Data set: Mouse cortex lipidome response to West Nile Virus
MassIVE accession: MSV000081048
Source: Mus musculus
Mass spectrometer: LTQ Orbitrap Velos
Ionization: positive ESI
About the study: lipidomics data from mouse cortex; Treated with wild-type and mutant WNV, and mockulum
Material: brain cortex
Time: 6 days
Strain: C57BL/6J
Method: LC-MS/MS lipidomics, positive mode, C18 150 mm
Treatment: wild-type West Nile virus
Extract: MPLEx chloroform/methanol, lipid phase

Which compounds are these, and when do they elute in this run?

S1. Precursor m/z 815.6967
184.0373, 10000 C4H11NO5P+
632.7308, 133
717.5392, 175
772.5924, 139
797.8374, 1554
Call: Ion formula C47H96N2O6P+; adduct and structure open. Confidence 0.93. tR 60.8 min.

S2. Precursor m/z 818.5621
95.0855, 200
120.9660, 4636
145.9976, 446 C2H6NNaO3P+
164.0081, 7236 C2H8NNaO4P+
184.0731, 805
185.0766, 202
203.1792, 181
443.2531, 429 C21H41NaO6P+
461.2628, 301
491.2532, 764 C25H41NaO6P+
655.5658, 4827
677.5472, 10000 C43H74NaO4+ loss of C2H8NO4P
695.5583, 415
775.5233, 1121 C43H77NaO8P+ loss of C2H5N
Call: Ion formula C45H82NNaO8P+; adduct and structure open. Likely class: Glycerophospholipids. Confidence 0.97. tR 57.9 min.

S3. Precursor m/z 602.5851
95.0855, 154
121.1012, 100
250.2526, 1182 C17H32N+
262.2528, 10000 C18H32N+
264.2683, 167
280.2632, 1659 C18H34NO+
340.3568, 193
Call: Ion formula C40H76NO2+; adduct and structure open. Confidence 1.00. tR 62.0 min.

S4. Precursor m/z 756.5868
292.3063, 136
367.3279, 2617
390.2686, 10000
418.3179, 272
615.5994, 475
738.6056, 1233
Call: Ion formula C43H83NO7P+; adduct and structure open. Likely class: Glycerophospholipids. Confidence 0.97. tR 59.7 min.

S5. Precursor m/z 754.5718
93.0699, 396
95.0855, 908 C7H11+
107.0855, 359
109.1011, 503 C8H13+
121.1011, 443 C9H13+
123.1167, 195
133.1010, 179
135.1167, 298
163.1480, 214
294.3152, 945 C20H40N+
363.2891, 10000 C23H39O3+
364.2600, 271
391.3205, 1642 C25H43O3+
392.2922, 1816 C20H43NO4P+
Call: Ion formula C43H81NO7P+; adduct and structure open. Likely class: Glycerophospholipids. Confidence 1.00. tR 58.7 min.

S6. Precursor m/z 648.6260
95.0854, 2179 C7H11+
97.1012, 1128 C7H13+
109.1011, 1720 C8H13+
123.1169, 776 C9H15+
254.2845, 456 C17H36N+
262.2527, 611 C18H32N+
263.2565, 665
264.2690, 925 C18H34N+
266.2838, 4512 C18H36N+
284.2941, 5088 C18H38NO+
390.8790, 293
600.6000, 536
630.6172, 2615 C42H80NO2+ loss of H2O
648.6275, 10000 C42H82NO3+ (precursor)
Call: C42H82NO3+; most likely C42H81NO3 as [M+H]+. No structure assigned. Likely class: Sphingolipids. Confidence 0.90. tR 61.0 min.

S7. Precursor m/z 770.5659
93.0702, 864 C7H9+
95.0853, 850 C7H11+
109.1012, 767 C8H13+
120.9659, 6309
121.1004, 710 C9H13+
135.1168, 944 C10H15+
164.0080, 9155
165.0112, 860
184.0730, 1644 C5H15NO4P+
332.2940, 616 C22H38NO+
341.3044, 6792 C21H41O3+
607.5560, 5933
629.5430, 10000
727.5123, 1124 C40H74NO8P+•
Call: Ion formula C43H81NO8P+; adduct and structure open. Confidence 0.98. tR 58.0 min.

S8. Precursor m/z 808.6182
93.0698, 514 C7H9+
95.0854, 874 C7H11+
105.0697, 403 C8H9+
107.0853, 479 C8H11+
109.1010, 500 C8H13+
119.0853, 377
121.1011, 705 C9H13+
135.1166, 450 C10H15+
184.0729, 2168 C5H15NO4P+
262.2525, 1090 C18H32N+
264.2680, 606 C18H34N+
294.3148, 1442 C20H40N+
392.2918, 2328 C20H43NO4P+
417.3355, 10000 C27H45O3+
Call: Ion formula C47H87NO7P+; adduct and structure open. Confidence 0.98. tR 61.4 min.

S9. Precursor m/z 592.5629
93.0699, 146
95.0855, 286
97.1012, 136
107.0855, 142
109.1012, 155
121.1010, 278
135.1168, 213
252.2683, 2668 C17H34N+
264.2684, 10000 C18H34N+
282.2789, 1952 C18H36NO+
574.5561, 184
Call: ceramide; Cer 18:1;O2/20:1; C38H73NO3; [M+H]+. Double-bond positions are not determined. tR 57.5 min.

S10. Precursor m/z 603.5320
93.0699, 1300 C7H9+
95.0855, 9204 C7H11+
97.1012, 2991 C7H13+
107.0855, 1326 C8H11+
109.1011, 6553 C8H13+
111.1168, 1448 C8H15+
121.1011, 2664 C9H13+
123.1167, 3899 C9H15+
135.1167, 2345 C10H15+
137.1323, 1783 C10H17+
149.1323, 1514 C11H17+
263.2368, 3596 C18H31O+
264.2683, 2224
603.5346, 10000 C39H71O4+ (precursor)
Call: C39H71O4+; most likely C39H72O5 as [M+H-H2O]+. No structure assigned. Likely class: Glycerolipids. Confidence 0.91. tR 61.7 min.

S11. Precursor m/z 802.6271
184.0739, 10000 C5H15NO4P+
367.4474, 339
412.2356, 255
511.2693, 256
639.5316, 405
679.7449, 295
693.8286, 332
759.6399, 3032
784.7632, 315
Call: [M+H]+ of PC 37:1, C45H88NO8P (rule-based lipid annotation). tR 58.4 min.

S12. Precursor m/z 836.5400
95.0855, 1857 C7H11+
105.0699, 1221 C8H9+
109.1013, 1077 C8H13+
119.0853, 1409 C9H11+
131.0853, 1394 C10H11+
146.9817, 1083
184.0731, 9346 C5H15NO4P+
207.9979, 1247
341.3044, 2927 C21H41O3+
651.5328, 10000
652.5975, 1573
653.6030, 8662
695.4521, 2186 C38H66NO8P+•
777.5989, 2773
Call: C46H79NO10P+; most likely C46H78NO10P as [M+H]+. No structure assigned. Confidence 0.97. tR 59.6 min.

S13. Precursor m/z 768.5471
95.0855, 642 C7H11+
97.1012, 304
109.1011, 434 C8H13+
120.9660, 7886
145.9974, 482 C2H6NNaO3P+
164.0081, 10000 C2H8NNaO4P+
184.0730, 320
265.2520, 646 C18H33O+
441.2375, 749 C21H39NaO6P+
443.2535, 424
461.2633, 334
605.5496, 8062
627.5322, 6426 C39H72NaO4+ loss of C2H8NO4P
725.5074, 613 C39H75NaO8P+ loss of C2H5N
Call: [M+Na]+ of PE 36:1, C41H80NO8P. Confidence 0.97. tR 58.0 min.

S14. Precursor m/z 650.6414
95.0855, 334
97.1010, 233
109.1010, 248
123.1166, 158
254.2836, 163
266.2838, 2135 C18H36N+
284.2944, 4297 C18H38NO+
302.3050, 875 C18H40NO2+
331.3360, 104
349.3457, 180
366.3720, 315
614.6223, 621 C42H80NO+ loss of 2 H2O
632.6326, 10000 C42H82NO2+ loss of H2O
650.6386, 694 C42H84NO3+ (precursor)
Call: Ion formula C42H84NO3+; adduct and structure open. Confidence 1.00. tR 61.7 min.

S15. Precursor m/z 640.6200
95.0855, 406 C7H11+
97.1011, 277 C7H13+
109.1010, 352 C8H13+
111.1167, 177 C8H15+
123.1166, 150 C9H15+
240.2682, 107 C16H34N+
254.2837, 386 C17H36N+
266.2839, 3535 C18H36N+
284.2945, 4719 C18H38NO+
302.3048, 221 C18H40NO2+
338.3408, 259 C22H44NO+
356.3514, 1244 C22H46NO2+
604.6013, 1194 C40H78NO2+ loss of 2 H2O
622.6122, 10000 C40H80NO3+ loss of H2O
Call: Lipid Cer 40:0;O3 (C40H81NO4, [M+H]+), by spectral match. tR 61.1 min.

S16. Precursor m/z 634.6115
95.0855, 235
97.1011, 122
109.1010, 185
121.1011, 300
135.1166, 236
247.2420, 125
252.2682, 2886 C17H34N+
264.2682, 10000 C18H34N+
282.2788, 2324 C18H36NO+
352.3568, 122
370.3673, 220
604.6023, 169
616.6021, 702 C41H78NO2+ loss of H2O
634.6122, 463 C41H80NO3+ (precursor)
Call: Fragments are those of a ceramide. Mass fits Cer 18:1;O2/23:1, C41H79NO3, as [M+H]+. Double-bond positions are not determined. tR 61.4 min.

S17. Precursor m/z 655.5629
91.0543, 7036 C7H7+
93.0700, 4604 C7H9+
95.0856, 10000 C7H11+
97.1012, 3235 C7H13+
105.0700, 6177 C8H9+
109.1012, 6172 C8H13+
119.0855, 7358 C9H11+
121.1012, 2849 C9H13+
123.1168, 3240 C9H15+
131.0854, 3088 C10H11+
133.1011, 5415 C10H13+
147.1167, 2876 C11H15+
203.1793, 3142 C15H23+
655.5662, 5703 C43H75O4+ (precursor)
Call: C43H75O4+; most likely C43H76O5 as [M+H-H2O]+. No structure assigned. Confidence 0.97. tR 57.8 min.

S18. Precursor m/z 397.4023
95.0855, 3513 C7H11+
97.1011, 4492 C7H13+
103.0753, 7197 C5H11O2+
109.1011, 2065 C8H13+
117.0909, 2817 C6H13O2+
121.1010, 2905 C9H13+
125.0959, 2612 C8H13O+
135.1167, 3689 C10H15+
139.1115, 3215 C9H15O+
149.1322, 3022 C11H17+
153.1271, 2395 C10H17O+
163.1478, 2223 C12H19+
215.2002, 1844 C13H27O2+ loss of C13H26
397.4035, 10000 C26H53O2+ (precursor)
Call: Best ion formula, uncertain: C26H53O2+. Confidence 0.85. tR 60.9 min.

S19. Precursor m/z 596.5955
95.0854, 315 C7H11+
97.1011, 133 C7H13+
109.1010, 228 C8H13+
123.1167, 106 C9H15+
254.2836, 134 C17H36N+
266.2838, 1842 C18H36N+
284.2944, 4077 C18H38NO+
294.3149, 396 C20H40N+
302.3049, 859 C18H40NO2+
312.3257, 2520 C20H42NO+
330.3357, 159 C20H44NO2+
560.5760, 728 C38H74NO+ loss of 2 H2O
578.5863, 10000 C38H76NO2+ loss of H2O
Call: [M+H]+ of Cer 38:0;O2, C38H77NO3; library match, given at the level the spectrum supports. tR 62.4 min.

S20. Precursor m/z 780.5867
91.0542, 227
93.0697, 534 C7H9+
95.0854, 591 C7H11+
105.0695, 313
107.0854, 419 C8H11+
109.1008, 300
119.0857, 423 C9H11+
121.1011, 593 C9H13+
131.0845, 221
133.1007, 334
135.1163, 469 C10H15+
294.3148, 1359 C20H40N+
389.3045, 10000 C25H41O3+
392.2921, 2002 C20H43NO4P+
Call: Ion formula C45H83NO7P+; adduct and structure open. Confidence 1.00. tR 59.5 min.

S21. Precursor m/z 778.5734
93.0693, 362
120.9657, 642
164.0080, 1768
184.0729, 3708 C5H15NO4P+
185.0768, 1311
186.0777, 1097
294.3158, 977 C20H40N+
386.2767, 495
387.2883, 10000 C25H39O3+
389.3077, 596
392.2916, 2197 C20H43NO4P+
615.5693, 1516 C41H75O3+ loss of C4H6NO4P
637.5510, 1165
735.5250, 3083
Call: Ion formula C45H81NO7P+; adduct and structure open. Confidence 0.91. tR 58.9 min.

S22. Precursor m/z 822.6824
95.0855, 241
109.1012, 193
121.1010, 171
135.1168, 154
247.2419, 129
252.2682, 1873 C17H34N+
264.2682, 10000 C18H34N+
266.2840, 376
278.2840, 934 C19H36N+
282.2788, 1052 C18H36NO+
630.6174, 358
642.6179, 1255 C43H80NO2+ loss of C6H12O6
644.6332, 539 C43H82NO2+ loss of C6H10O6
660.6277, 269
Call: Lipid: HexCer 18:1;O2/25:2 (C49H91NO8, [M+H]+). Double-bond positions are not determined. tR 61.4 min.

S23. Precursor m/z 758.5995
95.0854, 789 C7H11+
97.1011, 1967 C7H13+
111.1168, 1270 C8H15+
184.0730, 10000 C5H15NO4P+
365.3043, 2146 C23H41O3+
366.3077, 3447
367.3164, 3723
368.3236, 4817
369.3264, 3171
391.2792, 842
392.2869, 687
393.2993, 695 C24H41O4+
394.3357, 790
617.5855, 6011 C41H77O3+ loss of C2H8NO4P
Call: Precursor ion composition C43H85NO7P+; no structure assigned. tR 60.3 min.

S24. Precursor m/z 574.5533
250.2525, 1292 C17H32N+
262.2527, 10000 C18H32N+
280.2630, 1914 C18H34NO+
290.2838, 281
312.3258, 240
556.5448, 122
Call: Ion formula C38H72NO2+; adduct and structure open. Confidence 1.00. tR 59.0 min.

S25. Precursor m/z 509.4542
95.0855, 2283 C7H11+
97.1012, 1597 C7H13+
109.1011, 1948 C8H13+
111.1168, 1024 C8H15+
121.1011, 1191 C9H13+
123.1167, 1487 C9H15+
135.1167, 1517 C10H15+
391.3929, 1736 C27H51O+ loss of C5H10O3
401.3773, 2830
417.3719, 1389
419.3878, 10000 C28H51O2+ loss of C4H10O2
455.4089, 3130 C28H55O4+ loss of C4H6
491.4460, 1154 C32H59O3+ loss of H2O
509.4557, 4724 C32H61O4+ (precursor)
Call: Ion formula C32H61O4+; adduct and structure open. Confidence 0.92. tR 62.0 min.

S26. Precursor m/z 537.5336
95.0854, 1578 C7H11+
97.1009, 407 C7H13+
109.1010, 1360 C8H13+
111.1164, 382
123.1165, 660 C9H15+
137.1320, 340
228.2316, 10000 C14H30NO+
247.2415, 729 C18H31+
265.2520, 1094 C18H33O+
281.2945, 370
282.0513, 327
282.2787, 7432 C18H36NO+
299.3052, 1003 C18H39N2O+
300.0616, 406
Call: C34H69N2O2+; most likely C34H68N2O2 as [M+H]+. No structure assigned. Likely class: Fatty Acyls. Confidence 0.96. tR 59.2 min.

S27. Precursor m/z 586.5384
102.9802, 825
104.8836, 674
246.0231, 978
305.7163, 971
311.7896, 1068
313.2727, 10000 C19H37O3+
390.9808, 726
419.0604, 834
451.4143, 880
480.6552, 810
551.5040, 3369 C35H67O4+ loss of H2O + NH3
561.5433, 752
577.5189, 1116
Call: Fragments are those of a diacylglycerol. Mass fits DG 16:0_16:0, C35H68O5, as [M+NH4]+. The spectrum gives chain length, not branching or attachment site. tR 60.5 min.

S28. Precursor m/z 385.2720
91.0542, 4041 C7H7+
93.0698, 4683 C7H9+
95.0854, 3354 C7H11+
105.0698, 3875 C8H9+
107.0854, 2869 C8H11+
109.1010, 1429 C8H13+
117.0697, 2169 C9H9+
119.0853, 3625 C9H11+
121.1010, 1943 C9H13+
131.0852, 3640 C10H11+
133.1009, 2820 C10H13+
145.1009, 2415 C11H13+
159.1165, 1725 C12H15+
385.2730, 10000 C25H37O3+ (precursor)
Call: Ion formula C25H37O3+; adduct and structure open. Confidence 1.00. tR 63.0 min.
